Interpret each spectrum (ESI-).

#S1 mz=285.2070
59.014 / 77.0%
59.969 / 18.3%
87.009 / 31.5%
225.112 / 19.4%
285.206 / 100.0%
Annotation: Composition C16H29O4-; not identified further. Observed at 3.8 min. CE 30.

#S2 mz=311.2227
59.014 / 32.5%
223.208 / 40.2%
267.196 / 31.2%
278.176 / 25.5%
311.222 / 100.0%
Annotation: Composition C18H31O4-; not identified further. Observed at 3.8 min. CE 30.

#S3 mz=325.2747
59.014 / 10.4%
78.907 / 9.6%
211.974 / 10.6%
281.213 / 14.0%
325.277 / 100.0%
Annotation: Composition C20H37O3-; not identified further. Observed at 3.8 min. CE 30.

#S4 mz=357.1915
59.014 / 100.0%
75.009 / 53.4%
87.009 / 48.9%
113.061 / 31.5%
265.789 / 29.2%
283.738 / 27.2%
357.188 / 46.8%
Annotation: Composition C18H29O7-; not identified further. Observed at 3.8 min. CE 30.

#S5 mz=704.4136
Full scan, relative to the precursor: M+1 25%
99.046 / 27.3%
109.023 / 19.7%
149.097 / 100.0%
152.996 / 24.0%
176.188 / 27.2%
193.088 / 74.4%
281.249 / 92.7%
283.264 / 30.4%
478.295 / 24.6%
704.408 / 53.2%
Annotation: Not annotated. Observed at 3.8 min. CE 30.

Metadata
Sample origin: Caenorhabditis elegans
Acquired on: Thermo Orbitrap ID-X Tribrid
Medium: NGM plates with OP50, 51 mM NaCl
Material: whole worms (day 1 adults)
Method: negative mode lipidomics, C18
Genotype: osm-8(dr170) mutant
Time: day 1 adult
Sample: sample source: C.Elegans tissue
Data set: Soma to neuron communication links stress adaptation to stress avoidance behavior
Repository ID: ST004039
